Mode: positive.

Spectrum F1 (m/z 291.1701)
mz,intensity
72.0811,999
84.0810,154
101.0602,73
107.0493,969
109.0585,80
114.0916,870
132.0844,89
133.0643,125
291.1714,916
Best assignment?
Composition C16H23N2O3+; not identified further. Confidence 0.96. Elutes at 133 s.
Assigned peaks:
m/z 72.0811 C4H10N+
m/z 84.0810 C5H10N+
m/z 101.0602 C5H9O2+
m/z 107.0493 C7H7O+
m/z 114.0916 C6H12NO+
m/z 133.0643 C9H9O+
m/z 291.1714 C16H23N2O3+ (precursor)
Structure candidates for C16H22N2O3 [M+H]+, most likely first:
26% CC(=O)NC(C(=O)NC1c2ccccc2CC1O)C(C)C
74% none of these

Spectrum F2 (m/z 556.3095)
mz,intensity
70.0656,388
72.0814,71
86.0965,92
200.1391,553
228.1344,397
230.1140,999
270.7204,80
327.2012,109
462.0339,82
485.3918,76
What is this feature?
Likely formula C24H41N7O8 ([M+H]+, ion C24H42N7O8+). Confidence 0.94. Elutes at 134 s.
Assigned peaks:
m/z 70.0656 C4H8N+
m/z 72.0814 C4H10N+
m/z 86.0965 C5H12N+
m/z 200.1391 C9H18N3O2+
m/z 228.1344 C10H18N3O3+
m/z 230.1140 C9H16N3O4+
m/z 327.2012 C14H31O8+
Structure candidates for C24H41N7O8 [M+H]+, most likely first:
12% CCC(C)C(NC(=O)C(N)CC(N)=O)C(=O)NC(C(=O)N1CCCC1C(=O)NC(CC(N)=O)C(=O)O)C(C)C (in silico)
3% CC(C)CC(NC(=O)C(N)CC(N)=O)C(=O)NC(C(=O)N1CCCC1C(=O)NC(CC(N)=O)C(=O)O)C(C)C (in silico)
85% none of these

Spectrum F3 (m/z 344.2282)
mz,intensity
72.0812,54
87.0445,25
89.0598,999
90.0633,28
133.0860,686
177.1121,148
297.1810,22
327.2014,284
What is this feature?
heptaethylene glycol, OCCOCCOCCOCCOCCOCCOCCO; C14H30O8, [M+NH4]+. No standard was run. Likely class: Organooxygen compounds. Confidence 0.96. Elutes at 135 s.
Assigned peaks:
m/z 89.0598 C4H9O2+ from *CCOCCO
m/z 133.0860 C6H13O3+ from *CCOCCOCCO
m/z 177.1121 C8H17O4+ from *CCOCCOCCOCCO
m/z 327.2014 C14H31O8+ (NH3 lost)
Structure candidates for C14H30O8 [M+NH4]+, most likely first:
96% heptaethylene glycol, OCCOCCOCCOCCOCCOCCOCCO
4% none of these

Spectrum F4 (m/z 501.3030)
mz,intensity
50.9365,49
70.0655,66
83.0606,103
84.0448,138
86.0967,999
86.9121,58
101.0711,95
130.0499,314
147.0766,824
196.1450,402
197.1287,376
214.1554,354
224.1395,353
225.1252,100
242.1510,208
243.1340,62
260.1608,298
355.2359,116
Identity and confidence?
Likely formula C22H40N6O7 ([M+H]+, ion C22H41N6O7+). Likely class: Polypeptides. Confidence 0.98. Elutes at 136 s.
Assigned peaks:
m/z 70.0655 C4H8N+
m/z 83.0606 C4H7N2+
m/z 84.0448 C4H6NO+
m/z 86.0967 C5H12N+
m/z 101.0711 C4H9N2O+
m/z 130.0499 C5H8NO3+
m/z 147.0766 C5H11N2O3+
m/z 196.1450 C10H18N3O+
m/z 197.1287 C10H17N2O2+
m/z 214.1554 C10H20N3O2+
m/z 224.1395 C11H18N3O2+
m/z 242.1510 C11H20N3O3+
m/z 243.1340 C11H19N2O4+
m/z 260.1608 C11H22N3O4+
Structure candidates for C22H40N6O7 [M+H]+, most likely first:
11% CC(C)CC(NC(=O)C(N)CCC(N)=O)C(=O)NC(CC(C)C)C(=O)NC(CCC(N)=O)C(=O)O (in silico)
4% CCC(C)C(NC(=O)C(N)CCC(N)=O)C(=O)NC(CC(C)C)C(=O)NC(CCC(N)=O)C(=O)O (in silico)
85% none of these

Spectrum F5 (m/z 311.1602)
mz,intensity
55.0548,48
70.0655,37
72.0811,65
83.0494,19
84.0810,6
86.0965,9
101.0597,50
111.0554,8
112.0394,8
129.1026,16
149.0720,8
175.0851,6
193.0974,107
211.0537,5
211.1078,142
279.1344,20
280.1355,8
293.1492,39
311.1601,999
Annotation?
Tentative composition C15H23N2O5+. Confidence 0.68. Elutes at 137 s.
Assigned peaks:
m/z 55.0548 C4H7+
m/z 70.0655 C4H8N+
m/z 72.0811 C4H10N+
m/z 83.0494 C5H7O+
m/z 86.0965 C5H12N+
m/z 101.0597 C5H9O2+
m/z 111.0554 C5H7N2O+
m/z 112.0394 C5H6NO2+
m/z 129.1026 C6H13N2O+
m/z 149.0720 C8H9N2O+
m/z 193.0974 C10H13N2O2+
m/z 211.1078 C10H15N2O3+
m/z 279.1344 C14H19N2O4+ (CH4O lost)
m/z 293.1492 C15H21N2O4+ (H2O lost)
m/z 311.1601 C15H23N2O5+ (precursor)
Structure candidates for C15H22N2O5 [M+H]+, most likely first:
31% 5-[[3-(4-carboxybutoxy)-2-pyridinyl]amino]pentanoic acid, O=C(O)CCCCNc1ncccc1OCCCCC(=O)O
3% O=C(O)CCCCN(CCCCC(=O)O)c1ncccc1O (in silico)
66% none of these

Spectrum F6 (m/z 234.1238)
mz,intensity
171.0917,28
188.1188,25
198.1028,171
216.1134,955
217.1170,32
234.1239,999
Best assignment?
Tentative composition C12H16N3O2+. Confidence 0.62. Elutes at 138 s.
Assigned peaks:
m/z 198.1028 C12H12N3+ (2 H2O lost)
m/z 216.1134 C12H14N3O+ (H2O lost)
m/z 234.1239 C12H16N3O2+ (precursor)

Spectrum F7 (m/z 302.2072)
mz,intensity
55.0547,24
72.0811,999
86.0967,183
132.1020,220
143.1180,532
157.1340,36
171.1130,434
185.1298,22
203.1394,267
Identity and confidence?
Likely formula C14H27N3O4 ([M+H]+, ion C14H28N3O4+). Confidence 0.97. Elutes at 138 s.
Assigned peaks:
m/z 72.0811 C4H10N+
m/z 86.0967 C5H12N+
m/z 132.1020 C6H14NO2+
m/z 143.1180 C7H15N2O+
m/z 171.1130 C8H15N2O2+
m/z 203.1394 C9H19N2O3+ (C5H9NO lost)
Structure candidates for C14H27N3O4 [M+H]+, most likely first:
17% Ala-Val-Ile, CCC(C)C(NC(=O)C(NC(=O)C(C)N)C(C)C)C(=O)O
12% Ala-Val-Leu, CC(C)CC(NC(=O)C(NC(=O)C(C)N)C(C)C)C(=O)O
71% none of these

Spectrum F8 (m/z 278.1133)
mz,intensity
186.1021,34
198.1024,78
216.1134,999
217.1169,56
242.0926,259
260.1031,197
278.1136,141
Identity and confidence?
Likely formula C13H15N3O4 ([M+H]+, ion C13H16N3O4+). Confidence 0.72. Elutes at 138 s.
Assigned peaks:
m/z 198.1024 C12H12N3+ (CH4O4 lost)
m/z 216.1134 C12H14N3O+ (CH2O3 lost)
m/z 242.0926 C13H12N3O2+ (2 H2O lost)
m/z 260.1031 C13H14N3O3+ (H2O lost)
m/z 278.1136 C13H16N3O4+ (precursor)

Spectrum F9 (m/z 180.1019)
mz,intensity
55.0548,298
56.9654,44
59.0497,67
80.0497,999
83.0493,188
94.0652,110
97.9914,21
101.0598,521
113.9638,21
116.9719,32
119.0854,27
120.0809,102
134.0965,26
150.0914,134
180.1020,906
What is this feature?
Composition C10H14NO2+; not identified further. Possibly formed in the source. Confidence 1.00. Elutes at 140 s.
Assigned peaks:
m/z 55.0548 C4H7+
m/z 59.0497 C3H7O+
m/z 80.0497 C5H6N+
m/z 83.0493 C5H7O+ (C5H7NO lost)
m/z 94.0652 C6H8N+ (C4H6O2 lost)
m/z 101.0598 C5H9O2+ (C5H5N lost)
m/z 120.0809 C8H10N+ (C2H4O2 lost)
m/z 150.0914 C9H12NO+ (CH2O lost)
m/z 180.1020 C10H14NO2+ (precursor)

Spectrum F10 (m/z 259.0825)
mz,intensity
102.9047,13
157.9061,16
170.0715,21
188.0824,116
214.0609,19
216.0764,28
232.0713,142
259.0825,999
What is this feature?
Likely formula C12H10N4O3 ([M+H]+, ion C12H11N4O3+). Likely class: Pteridines and derivatives. Confidence 0.98. Elutes at 142 s.
Assigned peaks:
m/z 170.0715 C10H8N3+ (C2H3NO3 lost)
m/z 188.0824 C10H10N3O+ (C2HNO2 lost)
m/z 214.0609 C11H8N3O2+ (CH3NO lost)
m/z 216.0764 C11H10N3O2+ (HNCO lost)
m/z 232.0713 C11H10N3O3+ (HCN lost)
m/z 259.0825 C12H11N4O3+ (precursor)
Structure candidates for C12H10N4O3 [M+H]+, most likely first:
10% 8-methoxy-7-methyl-1H-benzo[g]pteridine-2,4-dione, COc1cc2nc3[nH]c(=O)[nH]c(=O)c3nc2cc1C
7% 11-hydroxylumichrome, Cc1cc2nc3[nH]c(=O)[nH]c(=O)c3nc2cc1CO
83% none of these

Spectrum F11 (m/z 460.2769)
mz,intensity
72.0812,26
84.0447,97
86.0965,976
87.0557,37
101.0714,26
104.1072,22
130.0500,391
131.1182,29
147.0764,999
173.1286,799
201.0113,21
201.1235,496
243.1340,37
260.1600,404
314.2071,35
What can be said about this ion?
Likely formula C20H37N5O7 ([M+H]+, ion C20H38N5O7+). Confidence 1.00. Elutes at 144 s.
Assigned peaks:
m/z 84.0447 C4H6NO+
m/z 86.0965 C5H12N+
m/z 130.0500 C5H8NO3+
m/z 147.0764 C5H11N2O3+
m/z 173.1286 C8H17N2O2+
m/z 201.1235 C9H17N2O3+
m/z 260.1600 C11H22N3O4+

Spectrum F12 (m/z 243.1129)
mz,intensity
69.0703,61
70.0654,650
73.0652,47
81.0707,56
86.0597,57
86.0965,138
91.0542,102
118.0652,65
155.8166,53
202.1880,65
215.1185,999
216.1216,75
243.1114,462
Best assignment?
Composition C14H15N2O2+; not identified further. Confidence 1.00. Elutes at 144 s.
Assigned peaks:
m/z 69.0703 C5H9+
m/z 70.0654 C4H8N+
m/z 73.0652 C4H9O+
m/z 81.0707 C6H9+
m/z 86.0597 C4H8NO+
m/z 91.0542 C7H7+
m/z 118.0652 C8H8N+
m/z 215.1185 C13H15N2O+ (CO lost)
m/z 243.1114 C14H15N2O2+ (precursor)

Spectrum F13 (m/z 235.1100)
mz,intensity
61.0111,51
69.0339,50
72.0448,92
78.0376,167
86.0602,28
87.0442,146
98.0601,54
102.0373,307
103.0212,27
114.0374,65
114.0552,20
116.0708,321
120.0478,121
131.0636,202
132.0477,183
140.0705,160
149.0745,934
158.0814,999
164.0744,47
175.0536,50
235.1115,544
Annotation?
Likely formula C9H18N2O3S ([M+H]+, ion C9H19N2O3S+). Confidence 0.95. Elutes at 144 s.
Assigned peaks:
m/z 61.0111 C2H5S+
m/z 69.0339 C4H5O+
m/z 72.0448 C3H6NO+
m/z 78.0376 C2H8NS+
m/z 87.0442 C4H7O2+
m/z 98.0601 C5H8NO+
m/z 102.0373 C4H8NS+
m/z 114.0374 C5H8NS+
m/z 116.0708 C5H10NO2+
m/z 120.0478 C4H10NOS+
m/z 131.0636 C5H11N2S+
m/z 132.0477 C5H10NOS+
m/z 140.0705 C7H10NO2+ (C2H9NOS lost)
m/z 149.0745 C5H13N2OS+ (C4H6O2 lost)
m/z 158.0814 C7H12NO3+ (C2H7NS lost)
m/z 164.0744 C6H14NO2S+ (C3H5NO lost)
m/z 175.0536 C6H11N2O2S+ (C3H8O lost)
m/z 235.1115 C9H19N2O3S+ (precursor)
Structure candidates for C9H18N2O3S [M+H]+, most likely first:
13% CC(O)CC(=O)NCCC(=O)NCCS (in silico)
87% none of these

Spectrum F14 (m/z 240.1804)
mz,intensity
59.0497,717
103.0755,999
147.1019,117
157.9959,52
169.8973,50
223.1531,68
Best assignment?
Tetraglyme, COCCOCCOCCOCCOC; C10H22O5, [M+NH4]+. No standard was run. Likely class: Organooxygen compounds. Confidence 0.99. Elutes at 146 s.
Assigned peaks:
m/z 59.0497 C3H7O+
m/z 103.0755 C5H11O2+ from *CCOCCOC
m/z 147.1019 C7H15O3+ from *CCOCCOCCOC
Structure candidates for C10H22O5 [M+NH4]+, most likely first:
99% Tetraglyme, COCCOCCOCCOCCOC
1% none of these

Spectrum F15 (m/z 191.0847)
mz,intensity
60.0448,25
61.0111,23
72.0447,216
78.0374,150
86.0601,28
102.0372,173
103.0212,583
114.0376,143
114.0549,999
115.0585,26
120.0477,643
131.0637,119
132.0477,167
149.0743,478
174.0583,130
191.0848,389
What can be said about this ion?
Composition C7H15N2O2S+; not identified further. Likely class: Carboxylic acids and derivatives. Confidence 1.00. Elutes at 147 s.
Assigned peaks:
m/z 72.0447 C3H6NO+
m/z 78.0374 C2H8NS+
m/z 102.0372 C4H8NS+ (C3H7NO2 lost)
m/z 103.0212 C4H7OS+ (C3H8N2O lost)
m/z 114.0376 C5H8NS+ (C2H7NO2 lost)
m/z 114.0549 C5H8NO2+ (C2H7NS lost)
m/z 120.0477 C4H10NOS+ (C3H5NO lost)
m/z 131.0637 C5H11N2S+ (C2H4O2 lost)
m/z 132.0477 C5H10NOS+ (C2H5NO lost)
m/z 149.0743 C5H13N2OS+ (C2H2O lost)
m/z 174.0583 C7H12NO2S+ (NH3 lost)
m/z 191.0848 C7H15N2O2S+ (precursor)

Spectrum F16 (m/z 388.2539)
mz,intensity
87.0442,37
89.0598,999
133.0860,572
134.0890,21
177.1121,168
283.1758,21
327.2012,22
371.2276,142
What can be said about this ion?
Octaethylene glycol, OCCOCCOCCOCCOCCOCCOCCOCCO; C16H34O9, [M+NH4]+. No standard was run. Likely class: Organooxygen compounds. Confidence 0.90. Elutes at 148 s.
Assigned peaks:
m/z 89.0598 C4H9O2+ from *CCOCCO
m/z 133.0860 C6H13O3+ from *CCOCCOCCO
m/z 177.1121 C8H17O4+ from *CCOCCOCCOCCO
m/z 371.2276 C16H35O9+ (NH3 lost)
Structure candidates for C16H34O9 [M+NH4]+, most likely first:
90% Octaethylene glycol, OCCOCCOCCOCCOCCOCCOCCOCCO
10% none of these

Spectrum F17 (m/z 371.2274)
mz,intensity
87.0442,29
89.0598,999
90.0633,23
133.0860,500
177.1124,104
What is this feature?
Octaethylene glycol, OCCOCCOCCOCCOCCOCCOCCOCCO; C16H34O9, [M+H]+. No standard was run. Likely class: Organooxygen compounds. Confidence 0.92. Elutes at 148 s.
Assigned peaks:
m/z 89.0598 C4H9O2+ from *CCOCCO
m/z 133.0860 C6H13O3+ from *CCOCCOCCO
m/z 177.1124 C8H17O4+ from *CCOCCOCCOCCO
Structure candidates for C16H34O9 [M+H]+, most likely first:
92% Octaethylene glycol, OCCOCCOCCOCCOCCOCCOCCOCCO
8% none of these

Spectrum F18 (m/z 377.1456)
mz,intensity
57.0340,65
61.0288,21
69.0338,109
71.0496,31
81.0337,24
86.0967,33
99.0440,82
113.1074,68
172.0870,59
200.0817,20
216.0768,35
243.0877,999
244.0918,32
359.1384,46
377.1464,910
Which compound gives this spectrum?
[M+H]+ of Riboflavin (C17H20N4O6); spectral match. Cc1cc2nc3c(O)nc(=O)nc-3n(CC(O)C(O)C(O)CO)c2cc1C. Class: Organoheterocyclic compounds / Pteridines and derivatives. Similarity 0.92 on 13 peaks. Elutes at 150 s.
Assigned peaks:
m/z 57.0340 C3H5O+
m/z 61.0288 C2H5O2+
m/z 69.0338 C4H5O+
m/z 71.0496 C4H7O+
m/z 81.0337 C5H5O+
m/z 99.0440 C5H7O2+
m/z 172.0870 C10H10N3+
m/z 200.0817 C11H10N3O+
m/z 216.0768 C11H10N3O2+
m/z 243.0877 C12H11N4O2+ from *n1c2nc(=O)nc(O)c-2nc2cc(C)c(C)cc21
m/z 377.1464 C17H21N4O6+ (precursor)

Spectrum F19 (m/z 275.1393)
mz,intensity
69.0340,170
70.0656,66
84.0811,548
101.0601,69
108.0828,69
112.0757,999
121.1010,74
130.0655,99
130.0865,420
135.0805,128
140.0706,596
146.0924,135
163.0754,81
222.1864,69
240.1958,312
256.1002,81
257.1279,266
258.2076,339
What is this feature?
Likely formula C15H18N2O3 ([M+H]+, ion C15H19N2O3+). Confidence 0.92. Elutes at 150 s.
Assigned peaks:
m/z 69.0340 C4H5O+
m/z 70.0656 C4H8N+
m/z 84.0811 C5H10N+
m/z 101.0601 C5H9O2+
m/z 112.0757 C6H10NO+
m/z 121.1010 C9H13+
m/z 130.0655 C9H8N+
m/z 130.0865 C6H12NO2+
m/z 135.0805 C9H11O+
m/z 140.0706 C7H10NO2+
m/z 163.0754 C10H11O2+
m/z 257.1279 C15H17N2O2+ (H2O lost)
Structure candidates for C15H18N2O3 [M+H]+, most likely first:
10% O=C(O)CCCCNCC(=O)c1c[nH]c2ccccc12 (in silico)
90% none of these

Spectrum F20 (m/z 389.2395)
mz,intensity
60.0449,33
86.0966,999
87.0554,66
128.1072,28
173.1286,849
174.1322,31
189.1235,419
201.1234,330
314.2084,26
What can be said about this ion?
Likely formula C17H32N4O6 ([M+H]+, ion C17H33N4O6+). Likely class: Polypeptides. Confidence 0.98. Elutes at 153 s.
Assigned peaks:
m/z 86.0966 C5H12N+
m/z 87.0554 C3H7N2O+
m/z 173.1286 C8H17N2O2+
m/z 189.1235 C8H17N2O3+
m/z 201.1234 C9H17N2O3+
Structure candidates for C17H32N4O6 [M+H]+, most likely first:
12% CC(C)CC(NC(=O)C(N)CO)C(=O)NC(CC(C)C)C(=O)NCC(=O)O (in silico)
3% CCC(C)C(NC(=O)C(N)CO)C(=O)NC(CC(C)C)C(=O)NCC(=O)O (in silico)
85% none of these

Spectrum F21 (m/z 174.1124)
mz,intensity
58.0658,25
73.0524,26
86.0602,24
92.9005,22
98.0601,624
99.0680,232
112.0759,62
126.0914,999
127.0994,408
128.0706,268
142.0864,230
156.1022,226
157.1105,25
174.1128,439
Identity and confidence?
Likely formula C8H15NO3 ([M+H]+, ion C8H16NO3+). Confidence 0.81. Elutes at 153 s.
Assigned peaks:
m/z 98.0601 C5H8NO+ (C3H8O2 lost)
m/z 112.0759 C6H10NO+ (C2H6O2 lost)
m/z 126.0914 C7H12NO+ (CH4O2 lost)
m/z 128.0706 C6H10NO2+ (C2H6O lost)
m/z 142.0864 C7H12NO2+ (CH4O lost)
m/z 156.1022 C8H14NO2+ (H2O lost)
m/z 174.1128 C8H16NO3+ (precursor)

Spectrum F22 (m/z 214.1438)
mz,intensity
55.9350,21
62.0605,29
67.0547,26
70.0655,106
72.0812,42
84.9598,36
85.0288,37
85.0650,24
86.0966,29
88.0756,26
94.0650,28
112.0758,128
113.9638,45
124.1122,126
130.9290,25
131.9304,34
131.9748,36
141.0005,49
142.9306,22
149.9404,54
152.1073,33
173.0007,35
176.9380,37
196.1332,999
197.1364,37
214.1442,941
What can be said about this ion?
Composition C11H20NO3+; not identified further. Confidence 0.99. Elutes at 156 s.
Assigned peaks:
m/z 70.0655 C4H8N+
m/z 72.0812 C4H10N+
m/z 112.0758 C6H10NO+
m/z 124.1122 C8H14N+ (C3H6O3 lost)
m/z 196.1332 C11H18NO2+ (H2O lost)
m/z 214.1442 C11H20NO3+ (precursor)

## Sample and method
Organism: Rattus norvegicus
Instrument: Q Exactive
Study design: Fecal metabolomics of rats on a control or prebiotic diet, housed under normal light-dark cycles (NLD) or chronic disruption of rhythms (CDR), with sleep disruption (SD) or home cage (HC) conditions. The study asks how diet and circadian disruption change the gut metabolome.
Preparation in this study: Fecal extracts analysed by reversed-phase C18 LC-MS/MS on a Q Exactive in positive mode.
This injection: material: feces; treatment: prebiotic diet; setting: normal light-dark cycle
Data set: ONR Primary - Rat - fecal
